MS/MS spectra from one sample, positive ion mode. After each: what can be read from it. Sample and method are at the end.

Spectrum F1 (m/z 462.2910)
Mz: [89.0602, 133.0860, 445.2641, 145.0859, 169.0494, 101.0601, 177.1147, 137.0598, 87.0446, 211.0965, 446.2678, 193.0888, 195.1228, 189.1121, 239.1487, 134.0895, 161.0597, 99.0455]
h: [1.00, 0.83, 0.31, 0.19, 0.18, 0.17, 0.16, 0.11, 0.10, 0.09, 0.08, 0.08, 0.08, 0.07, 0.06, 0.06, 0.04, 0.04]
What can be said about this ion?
C19H44NO11+; most likely C19H40O11 as [M+NH4]+. No structure assigned. Likely class: Glycerolipids. Estimated probability 0.98. Retention 2.1 min.
Peak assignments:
  445.2641: C19H41O11+ (NH3 lost)
  239.1487: C10H23O6+
  211.0965: C11H15O4+
  195.1228: C8H19O5+
  189.1121: C9H17O4+
  177.1147: C11H15NO+•
  169.0494: C8H9O4+
  161.0597: C10H9O2+
  145.0859: C7H13O3+
  137.0598: C8H9O2+
  101.0601: C5H9O2+
  89.0602: C4H9O2+
  87.0446: C4H7O2+

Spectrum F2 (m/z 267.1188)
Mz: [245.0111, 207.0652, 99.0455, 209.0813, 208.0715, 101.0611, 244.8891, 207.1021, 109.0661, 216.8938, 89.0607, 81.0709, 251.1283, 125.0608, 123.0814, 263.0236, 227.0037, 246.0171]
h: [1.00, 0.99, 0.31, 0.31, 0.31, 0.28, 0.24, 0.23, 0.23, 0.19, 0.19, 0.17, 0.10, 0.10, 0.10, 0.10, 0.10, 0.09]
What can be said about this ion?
No confident match or formula. Retention 1.4 min.

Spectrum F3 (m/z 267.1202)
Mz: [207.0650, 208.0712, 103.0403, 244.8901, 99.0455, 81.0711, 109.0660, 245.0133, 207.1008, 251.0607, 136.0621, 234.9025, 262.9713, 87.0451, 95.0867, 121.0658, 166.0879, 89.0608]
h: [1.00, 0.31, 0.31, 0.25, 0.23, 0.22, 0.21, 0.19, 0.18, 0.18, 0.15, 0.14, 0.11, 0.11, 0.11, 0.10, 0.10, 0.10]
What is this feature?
No confident match or formula. Retention 1.1 min.

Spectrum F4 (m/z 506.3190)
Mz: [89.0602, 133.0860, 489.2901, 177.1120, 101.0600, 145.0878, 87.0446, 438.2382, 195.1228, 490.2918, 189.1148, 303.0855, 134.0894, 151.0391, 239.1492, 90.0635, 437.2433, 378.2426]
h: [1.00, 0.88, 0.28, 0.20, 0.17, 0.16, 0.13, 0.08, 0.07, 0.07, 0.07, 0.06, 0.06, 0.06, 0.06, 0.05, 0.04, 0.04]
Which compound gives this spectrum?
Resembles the [M+NH4]+ spectrum of dodecaethylene glycol (OCCOCCOCCOCCOCCOCCOCCOCCOCCOCCOCCOCCO, m/z 564.3590); the precursor differs by -C3H6O. Likely C21H44O12, observed as [M+NH4]+. The formula is firmer than the structure. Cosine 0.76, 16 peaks. Retention 2.2 min.
Peak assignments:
  489.2901: C21H45O12+ (NH3 lost)
  177.1120: C8H17O4+
  89.0602: C4H9O2+
  87.0446: C4H7O2+

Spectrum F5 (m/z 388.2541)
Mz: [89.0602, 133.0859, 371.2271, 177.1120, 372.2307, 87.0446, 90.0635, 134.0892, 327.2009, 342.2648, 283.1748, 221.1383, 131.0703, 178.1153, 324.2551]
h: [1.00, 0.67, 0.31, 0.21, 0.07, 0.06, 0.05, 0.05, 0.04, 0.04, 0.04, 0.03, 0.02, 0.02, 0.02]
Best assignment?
[M+NH4]+ of C16H34O9: Octaethylene glycol, OCCOCCOCCOCCOCCOCCOCCOCCO. Likely class: Organooxygen compounds. Estimated probability 0.90. Retention 1.9 min.
Structure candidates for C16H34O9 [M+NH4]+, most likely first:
  Octaethylene glycol, OCCOCCOCCOCCOCCOCCOCCOCCO, p=0.90
  other, p=0.10
Peak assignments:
  371.2271: C16H35O9+ (NH3 lost)
  177.1120: C8H17O4+ (*CCOCCOCCOCCO)
  89.0602: C4H9O2+ (*CCOCCO)
  87.0446: C4H7O2+

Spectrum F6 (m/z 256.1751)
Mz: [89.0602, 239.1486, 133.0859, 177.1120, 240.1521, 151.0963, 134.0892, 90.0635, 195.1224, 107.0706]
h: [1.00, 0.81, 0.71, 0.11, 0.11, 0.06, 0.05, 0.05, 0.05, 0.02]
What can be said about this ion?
[M+NH4]+ of C10H22O6: pentaethylene glycol, OCCOCCOCCOCCOCCO. Likely class: Organooxygen compounds. Estimated probability 0.91. Retention 0.8 min.
Structure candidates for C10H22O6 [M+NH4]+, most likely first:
  pentaethylene glycol, OCCOCCOCCOCCOCCO, p=0.91
  other, p=0.09
Peak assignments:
  239.1486: C10H23O6+ (NH3 lost)
  195.1224: C8H19O5+ (*OCCOCCOCCOCCO)
  177.1120: C8H17O4+ (*CCOCCOCCOCCO)
  151.0963: C6H15O4+ (*OCCOCCOCCO)
  89.0602: C4H9O2+ (*CCOCCO)

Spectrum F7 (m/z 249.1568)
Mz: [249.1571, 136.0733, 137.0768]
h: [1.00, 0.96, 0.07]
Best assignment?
Ion formula C12H22N2NaO2+; adduct and structure open. Estimated probability 0.99. Retention 1.1 min.
Peak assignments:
  249.1571: precursor
  136.0733: C6H11NNaO+ (C6H11NO lost)

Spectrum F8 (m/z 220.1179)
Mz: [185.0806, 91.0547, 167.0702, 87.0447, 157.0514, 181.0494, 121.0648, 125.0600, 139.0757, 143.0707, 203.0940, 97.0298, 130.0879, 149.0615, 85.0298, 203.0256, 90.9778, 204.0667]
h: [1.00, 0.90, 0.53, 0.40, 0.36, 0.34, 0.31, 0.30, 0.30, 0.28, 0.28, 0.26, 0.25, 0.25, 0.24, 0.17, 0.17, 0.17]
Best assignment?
C9H18NO5+; most likely C9H14O5 as [M+NH4]+. No structure assigned. Estimated probability 0.92. Retention 0.8 min.
Peak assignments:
  185.0806: C9H13O4+ (H2O + NH3 lost)
  167.0702: C9H11O3+ (2 H2O + NH3 lost)
  143.0707: C7H11O3+ (C2H7NO2 lost)
  139.0757: C8H11O2+ (CH7NO3 lost)
  125.0600: C7H9O2+ (C2H9NO3 lost)
  121.0648: C8H9O+ (CH9NO4 lost)
  91.0547: C7H7+ (C2H11NO5 lost)
  87.0447: C4H7O2+ (C5H11NO3 lost)

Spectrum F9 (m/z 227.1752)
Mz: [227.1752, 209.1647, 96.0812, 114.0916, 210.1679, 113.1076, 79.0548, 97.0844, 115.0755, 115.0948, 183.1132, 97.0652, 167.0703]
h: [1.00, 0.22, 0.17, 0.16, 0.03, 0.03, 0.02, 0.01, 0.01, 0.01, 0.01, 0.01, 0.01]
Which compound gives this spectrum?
Ion formula C12H23N2O2+; adduct and structure open. Estimated probability 0.99. Retention 1.0 min.
Peak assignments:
  227.1752: precursor
  209.1647: C12H21N2O+ (H2O lost)
  115.0755: C6H11O2+ (C6H12N2 lost)
  114.0916: C6H12NO+ (C6H11NO lost)
  113.1076: C6H13N2+ (C6H10O2 lost)
  96.0812: C6H10N+ (C6H13NO2 lost)
  79.0548: C6H7+ (C6H16N2O2 lost)

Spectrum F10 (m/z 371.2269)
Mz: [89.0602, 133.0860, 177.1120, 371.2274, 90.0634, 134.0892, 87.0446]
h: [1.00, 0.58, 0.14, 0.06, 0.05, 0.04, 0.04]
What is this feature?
Ion formula C16H35O9+; adduct and structure open. Likely class: Organooxygen compounds. Estimated probability 0.99. Retention 2.0 min.
Peak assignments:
  371.2274: precursor
  177.1120: C8H17O4+ (C8H18O5 lost)
  89.0602: C4H9O2+

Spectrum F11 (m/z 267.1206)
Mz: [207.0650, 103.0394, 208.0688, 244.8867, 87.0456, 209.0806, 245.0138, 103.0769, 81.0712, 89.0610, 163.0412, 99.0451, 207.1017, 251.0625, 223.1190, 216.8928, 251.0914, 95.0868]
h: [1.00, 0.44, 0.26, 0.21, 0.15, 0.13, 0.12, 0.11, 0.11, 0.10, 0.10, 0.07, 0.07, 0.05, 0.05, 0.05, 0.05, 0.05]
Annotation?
Unknown. Retention 1.2 min.

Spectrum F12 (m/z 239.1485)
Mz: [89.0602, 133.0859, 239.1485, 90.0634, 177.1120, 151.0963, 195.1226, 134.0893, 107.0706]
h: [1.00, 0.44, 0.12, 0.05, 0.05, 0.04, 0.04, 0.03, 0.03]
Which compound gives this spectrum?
Ion formula C10H23O6+; adduct and structure open. Likely class: Organooxygen compounds. May be an in-source fragment. Estimated probability 1.00. Retention 1.0 min.
Peak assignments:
  239.1485: precursor
  195.1226: C8H19O5+ (C2H4O lost)
  177.1120: C8H17O4+ (C2H6O2 lost)
  151.0963: C6H15O4+ (C4H8O2 lost)
  89.0602: C4H9O2+ (C6H14O4 lost)

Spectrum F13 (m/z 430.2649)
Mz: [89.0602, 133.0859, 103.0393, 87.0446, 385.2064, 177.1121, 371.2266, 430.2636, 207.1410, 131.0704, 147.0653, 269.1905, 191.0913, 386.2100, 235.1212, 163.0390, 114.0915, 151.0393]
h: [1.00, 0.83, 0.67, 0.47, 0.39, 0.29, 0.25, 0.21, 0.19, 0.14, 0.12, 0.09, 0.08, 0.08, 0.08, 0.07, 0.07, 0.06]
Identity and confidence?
C18H40NO10+; most likely C18H36O10 as [M+NH4]+. No structure assigned. Estimated probability 0.91. Retention 2.0 min.
Structure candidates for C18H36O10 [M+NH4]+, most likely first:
  CCOC(=O)COCCOCCOCCOCCOCCOCCOCCO, p=0.35
  COC(=O)CCOCCOCCOCCOCCOCCOCCOCCO, p=0.13
  other, p=0.52
Peak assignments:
  430.2636: precursor
  385.2064: C16H33O10+ (C2H7N lost)
  371.2266: C16H35O9+ (C2H5NO lost)
  191.0913: C8H15O5+
  177.1121: C8H17O4+
  163.0390: C9H7O3+
  151.0393: C8H7O3+
  147.0653: C6H11O4+
  131.0704: C6H11O3+
  103.0393: C4H7O3+
  89.0602: C4H9O2+
  87.0446: C4H7O2+

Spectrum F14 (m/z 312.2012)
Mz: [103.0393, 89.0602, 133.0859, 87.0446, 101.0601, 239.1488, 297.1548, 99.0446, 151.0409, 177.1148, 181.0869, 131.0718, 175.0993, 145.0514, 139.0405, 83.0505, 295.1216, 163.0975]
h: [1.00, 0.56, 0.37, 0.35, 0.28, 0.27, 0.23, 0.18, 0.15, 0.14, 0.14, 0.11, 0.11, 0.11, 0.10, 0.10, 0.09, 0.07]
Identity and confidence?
C13H30NO7+; most likely C13H26O7 as [M+NH4]+. No structure assigned. Estimated probability 0.92. Retention 1.7 min.
Peak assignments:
  239.1488: C10H23O6+ (C3H7NO lost)
  181.0869: C10H13O3+ (C3H17NO4 lost)
  177.1148: C11H15NO+•
  163.0975: C7H15O4+ (C6H15NO3 lost)
  103.0393: C4H7O3+
  101.0601: C5H9O2+
  99.0446: C5H7O2+
  89.0602: C4H9O2+
  87.0446: C4H7O2+

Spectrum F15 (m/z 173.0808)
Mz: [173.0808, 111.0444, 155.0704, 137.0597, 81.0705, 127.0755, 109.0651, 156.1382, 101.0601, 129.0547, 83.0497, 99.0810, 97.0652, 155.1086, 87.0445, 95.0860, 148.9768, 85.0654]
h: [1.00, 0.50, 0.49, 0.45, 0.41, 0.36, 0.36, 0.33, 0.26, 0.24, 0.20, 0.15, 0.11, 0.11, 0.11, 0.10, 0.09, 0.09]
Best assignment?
Ion formula C8H13O4+; adduct and structure open. Estimated probability 0.97. Retention 1.5 min.
Peak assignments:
  173.0808: precursor
  155.0704: C8H11O3+ (H2O lost)
  137.0597: C8H9O2+ (2 H2O lost)
  129.0547: C6H9O3+ (C2H4O lost)
  127.0755: C7H11O2+ (CH2O2 lost)
  111.0444: C6H7O2+ (C2H6O2 lost)
  109.0651: C7H9O+ (CH2O2 + H2O lost)
  101.0601: C5H9O2+ (C3H4O2 lost)
  99.0810: C6H11O+ (C2H2O3 lost)
  97.0652: C6H9O+ (C2H4O3 lost)
  95.0860: C7H11+ (CH2O4 lost)
  87.0445: C4H7O2+ (C4H6O2 lost)
  85.0654: C5H9O+ (C3H4O3 lost)
  83.0497: C5H7O+ (C3H6O3 lost)
  81.0705: C6H9+ (C2H4O4 lost)

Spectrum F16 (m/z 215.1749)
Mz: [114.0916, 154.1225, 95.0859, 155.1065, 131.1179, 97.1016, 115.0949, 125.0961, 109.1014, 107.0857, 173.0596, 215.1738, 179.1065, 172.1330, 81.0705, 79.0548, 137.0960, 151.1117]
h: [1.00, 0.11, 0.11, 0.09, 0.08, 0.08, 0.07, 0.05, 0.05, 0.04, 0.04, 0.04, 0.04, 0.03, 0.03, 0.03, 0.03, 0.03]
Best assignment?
C11H23N2O2+; most likely C11H22N2O2 as [M+H]+. No structure assigned. Estimated probability 0.93. Retention 2.2 min.
Peak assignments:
  215.1738: precursor
  155.1065: C9H15O2+ (C2H8N2 lost)
  154.1225: C9H16NO+ (C2H7NO lost)
  131.1179: C6H15N2O+ (C5H8O lost)
  125.0961: C8H13O+ (C3H10N2O lost)
  114.0916: C6H12NO+ (C5H11NO lost)
  109.1014: C8H13+ (C3H10N2O2 lost)
  107.0857: C8H11+ (C3H12N2O2 lost)
  97.1016: C7H13+ (C4H10N2O2 lost)
  95.0859: C7H11+ (C4H12N2O2 lost)

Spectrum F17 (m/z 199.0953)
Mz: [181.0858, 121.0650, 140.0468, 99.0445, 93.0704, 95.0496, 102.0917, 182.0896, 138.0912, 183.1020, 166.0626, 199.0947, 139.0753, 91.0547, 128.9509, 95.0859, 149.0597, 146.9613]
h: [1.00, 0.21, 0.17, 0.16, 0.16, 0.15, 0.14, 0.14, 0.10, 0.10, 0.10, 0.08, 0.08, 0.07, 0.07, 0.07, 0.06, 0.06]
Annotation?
C10H15O4+; most likely C10H14O4 as [M+H]+. No structure assigned. Estimated probability 0.92. Retention 1.5 min.
Peak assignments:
  199.0947: precursor
  181.0858: C10H13O3+ (H2O lost)
  149.0597: C9H9O2+ (CH6O2 lost)
  140.0468: C7H8O3+•
  139.0753: C8H11O2+ (C2H4O2 lost)
  121.0650: C8H9O+ (C2H6O3 lost)
  99.0445: C5H7O2+ (C5H8O2 lost)
  95.0859: C7H11+ (C3H4O4 lost)
  95.0496: C6H7O+ (C4H8O3 lost)
  93.0704: C7H9+ (C3H6O4 lost)
  91.0547: C7H7+ (C3H8O4 lost)

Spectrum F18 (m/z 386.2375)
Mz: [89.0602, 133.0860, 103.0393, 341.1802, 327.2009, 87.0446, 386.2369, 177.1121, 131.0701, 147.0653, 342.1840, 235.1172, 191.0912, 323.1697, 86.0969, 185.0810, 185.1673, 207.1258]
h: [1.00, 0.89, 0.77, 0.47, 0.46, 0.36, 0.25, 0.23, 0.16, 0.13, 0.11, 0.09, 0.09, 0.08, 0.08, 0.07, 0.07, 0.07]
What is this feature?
C16H36NO9+; most likely C16H32O9 as [M+NH4]+. No structure assigned. Estimated probability 0.96. Retention 1.8 min.
Structure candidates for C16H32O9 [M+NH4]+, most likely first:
  CCOC(=O)COCCOCCOCCOCCOCCOCCO, p=0.14
  other, p=0.86
Peak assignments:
  386.2369: precursor
  341.1802: C14H29O9+ (C2H7N lost)
  327.2009: C14H31O8+ (C2H5NO lost)
  323.1697: C14H27O8+ (C2H9NO lost)
  191.0912: C8H15O5+ (C8H21NO4 lost)
  185.0810: C9H13O4+
  177.1121: C8H17O4+
  147.0653: C6H11O4+
  131.0701: C6H11O3+
  103.0393: C4H7O3+
  89.0602: C4H9O2+
  87.0446: C4H7O2+

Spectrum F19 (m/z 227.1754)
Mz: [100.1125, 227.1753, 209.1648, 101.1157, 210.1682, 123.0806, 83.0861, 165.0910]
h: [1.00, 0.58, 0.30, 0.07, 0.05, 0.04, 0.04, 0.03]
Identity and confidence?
Ion formula C12H23N2O2+; adduct and structure open. Estimated probability 1.00. Retention 1.4 min.
Peak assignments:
  227.1753: precursor
  209.1648: C12H21N2O+ (H2O lost)
  100.1125: C6H14N+ (C6H9NO2 lost)

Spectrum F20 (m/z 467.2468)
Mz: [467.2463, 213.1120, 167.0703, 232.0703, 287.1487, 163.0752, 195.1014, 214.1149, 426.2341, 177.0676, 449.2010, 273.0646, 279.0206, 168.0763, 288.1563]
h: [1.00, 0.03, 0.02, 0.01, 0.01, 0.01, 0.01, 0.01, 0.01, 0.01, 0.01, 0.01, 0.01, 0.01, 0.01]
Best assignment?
C19H40NaO11+; most likely C19H40O11 as [M+Na]+. No structure assigned. Likely class: Glycerolipids. This ion alone may not settle the call. Estimated probability 0.91. Retention 2.1 min.
Peak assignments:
  467.2463: precursor
  213.1120: C11H17O4+
  195.1014: C11H15O3+
  167.0703: C9H11O3+
  163.0752: C10H11O2+

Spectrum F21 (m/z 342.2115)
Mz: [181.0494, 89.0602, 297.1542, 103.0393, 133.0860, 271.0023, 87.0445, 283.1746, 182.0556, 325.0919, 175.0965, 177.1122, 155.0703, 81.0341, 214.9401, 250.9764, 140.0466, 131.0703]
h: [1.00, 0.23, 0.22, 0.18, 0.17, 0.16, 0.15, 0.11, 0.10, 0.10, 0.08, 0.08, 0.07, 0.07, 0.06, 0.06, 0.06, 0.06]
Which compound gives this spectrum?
C14H32NO8+; most likely C14H28O8 as [M+NH4]+. No structure assigned. Estimated probability 0.95. Retention 1.6 min.
Peak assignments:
  297.1542: C12H25O8+ (C2H7N lost)
  283.1746: C12H27O7+ (C2H5NO lost)
  181.0494: C9H9O4+ (C5H23NO4 lost)
  177.1122: C8H17O4+ (C6H15NO4 lost)
  175.0965: C8H15O4+ (C6H17NO4 lost)
  155.0703: C8H11O3+ (C6H21NO5 lost)
  131.0703: C6H11O3+
  103.0393: C4H7O3+
  89.0602: C4H9O2+
  87.0445: C4H7O2+
  81.0341: C5H5O+

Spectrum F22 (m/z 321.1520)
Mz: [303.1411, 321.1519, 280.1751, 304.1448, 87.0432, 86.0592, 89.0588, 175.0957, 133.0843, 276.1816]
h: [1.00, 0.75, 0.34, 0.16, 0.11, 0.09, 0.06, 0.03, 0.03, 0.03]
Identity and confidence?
Unassigned. Retention 1.2 min.

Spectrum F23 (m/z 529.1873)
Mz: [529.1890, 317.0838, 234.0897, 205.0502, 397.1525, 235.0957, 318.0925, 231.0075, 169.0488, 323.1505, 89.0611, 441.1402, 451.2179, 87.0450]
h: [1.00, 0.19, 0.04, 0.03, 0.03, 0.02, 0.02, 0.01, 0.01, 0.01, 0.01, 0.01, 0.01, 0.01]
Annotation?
C22H34NaO13+; most likely C22H34O13 as [M+Na]+. No structure assigned. Estimated probability 0.94. Retention 1.9 min.
Peak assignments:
  529.1890: precursor
  317.0838: C11H18NaO9+
  234.0897: C13H14O4+•
  205.0502: C11H9O4+
  169.0488: C8H9O4+

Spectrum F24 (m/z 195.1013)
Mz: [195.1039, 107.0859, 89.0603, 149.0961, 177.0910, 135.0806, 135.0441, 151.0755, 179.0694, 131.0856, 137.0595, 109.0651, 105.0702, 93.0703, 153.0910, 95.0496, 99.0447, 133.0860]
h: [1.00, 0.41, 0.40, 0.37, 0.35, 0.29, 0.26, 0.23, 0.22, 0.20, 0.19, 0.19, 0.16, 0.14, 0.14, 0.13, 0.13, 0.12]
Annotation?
Not annotated. Retention 1.4 min.

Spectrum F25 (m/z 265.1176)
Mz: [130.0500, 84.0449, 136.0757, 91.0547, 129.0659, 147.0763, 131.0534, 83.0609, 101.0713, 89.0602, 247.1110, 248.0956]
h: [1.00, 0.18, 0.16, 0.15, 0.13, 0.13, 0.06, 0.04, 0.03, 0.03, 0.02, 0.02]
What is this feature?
[M+H]+, C13H16N2O4, NC(=O)CCC(NC(=O)Cc1ccccc1)C(=O)O, Phenylacetylglutamine [level 2]. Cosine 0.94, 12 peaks. Retention 1.7 min.
Peak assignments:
  147.0763: C5H11N2O3+ (*NC(CCC(N)=O)C(=O)O)
  136.0757: C8H10NO+ (*NC(=O)Cc1ccccc1)
  130.0500: C5H8NO3+ (*C(CCC(N)=O)C(=O)O)
  129.0659: C5H9N2O2+ (C8H8O2 lost)
  101.0713: C4H9N2O+ (C9H8O3 lost)
  91.0547: C7H7+ benzyl/tropylium
  84.0449: C4H6NO+ (C9H11NO3 lost)
  83.0609: C4H7N2+ (C9H10O4 lost)

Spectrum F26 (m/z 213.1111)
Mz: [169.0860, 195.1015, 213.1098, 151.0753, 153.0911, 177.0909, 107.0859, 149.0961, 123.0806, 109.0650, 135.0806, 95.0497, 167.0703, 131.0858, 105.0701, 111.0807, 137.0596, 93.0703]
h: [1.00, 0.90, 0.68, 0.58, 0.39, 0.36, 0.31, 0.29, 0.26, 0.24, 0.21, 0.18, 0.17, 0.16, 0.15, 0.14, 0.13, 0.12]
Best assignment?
Not annotated. Retention 1.4 min.

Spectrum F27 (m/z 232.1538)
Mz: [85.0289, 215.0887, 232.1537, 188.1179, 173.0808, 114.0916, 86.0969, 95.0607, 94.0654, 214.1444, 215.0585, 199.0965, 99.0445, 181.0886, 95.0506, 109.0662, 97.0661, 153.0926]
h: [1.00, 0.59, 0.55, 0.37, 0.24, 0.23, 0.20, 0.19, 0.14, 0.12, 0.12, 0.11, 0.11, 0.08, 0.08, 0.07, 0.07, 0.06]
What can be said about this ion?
Ion formula C11H22NO4+; adduct and structure open. Estimated probability 0.98. Retention 0.8 min.
Peak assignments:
  232.1537: precursor
  214.1444: C11H20NO3+ (H2O lost)
  173.0808: C8H13O4+ (C3H9N lost)
  114.0916: C6H12NO+ (C5H10O3 lost)
  99.0445: C5H7O2+ (C6H15NO2 lost)
  94.0654: C6H8N+ (C5H14O4 lost)
  86.0969: C5H12N+ (C6H10O4 lost)
  85.0289: C4H5O2+ (C7H17NO2 lost)

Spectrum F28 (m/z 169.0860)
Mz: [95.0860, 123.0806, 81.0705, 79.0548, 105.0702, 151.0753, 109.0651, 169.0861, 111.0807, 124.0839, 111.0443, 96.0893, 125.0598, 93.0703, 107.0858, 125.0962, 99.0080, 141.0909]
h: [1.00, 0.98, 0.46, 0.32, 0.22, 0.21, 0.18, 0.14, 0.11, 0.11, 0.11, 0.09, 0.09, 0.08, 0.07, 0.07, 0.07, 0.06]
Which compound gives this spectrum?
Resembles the [M+H]+ spectrum of Terrein (CCCC1CC(=O)C(=O)C1=O, m/z 155.0703); the precursor differs by +CH2. Ion C9H13O3+, neutral C9H12O3. The link is tentative. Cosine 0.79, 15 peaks. Retention 2.1 min.
Peak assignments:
  169.0861: precursor
  151.0753: C9H11O2+ (H2O lost)
  141.0909: C8H13O2+ (CO lost)
  125.0598: C7H9O2+ (C2H4O lost)
  123.0806: C8H11O+ (CH2O2 lost)
  111.0807: C7H11O+ (C2H2O2 lost)
  111.0443: C6H7O2+ (C3H6O lost)
  109.0651: C7H9O+ (C2H4O2 lost)
  107.0858: C8H11+ (CH2O3 lost)
  105.0702: C8H9+ (CH2O2 + H2O lost)
  99.0080: C4H3O3+ (C5H10 lost)
  95.0860: C7H11+ (C2H2O3 lost)
  93.0703: C7H9+ (C2H4O3 lost)
  81.0705: C6H9+ (C3H4O3 lost)
  79.0548: C6H7+ (C3H6O3 lost)

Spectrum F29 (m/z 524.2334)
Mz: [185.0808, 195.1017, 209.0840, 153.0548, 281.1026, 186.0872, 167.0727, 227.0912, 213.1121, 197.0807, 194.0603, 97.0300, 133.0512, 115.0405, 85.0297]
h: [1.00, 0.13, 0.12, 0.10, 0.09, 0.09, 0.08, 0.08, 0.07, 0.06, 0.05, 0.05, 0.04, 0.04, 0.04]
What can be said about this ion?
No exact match. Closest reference: Kelampayoside A, COc1cc(OC2OC(COC3OCC(O)(CO)C3O)C(O)C(O)C2O)cc(OC)c1OC ([M+NH4]+ 496.2025), shifted by +28.0313 (+C2H4). Ion C22H38NO13+, neutral C22H34O13. The scaffold is a hypothesis. Retention 1.8 min.
Peak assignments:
  281.1026: C14H17O6+
  227.0912: C11H15O5+
  213.1121: C11H17O4+
  209.0840: C14H11NO+•
  197.0807: C10H13O4+
  195.1017: C11H15O3+
  194.0603: C13H8NO+
  185.0808: C9H13O4+
  153.0548: C8H9O3+

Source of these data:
Listed for the study as a whole: Homo sapiens, environmental samples
MS platform: Orbitrap (Q-Exactive)
Preparation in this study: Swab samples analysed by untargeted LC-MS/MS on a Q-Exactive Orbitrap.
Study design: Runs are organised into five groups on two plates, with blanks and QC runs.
This injection: material: swab
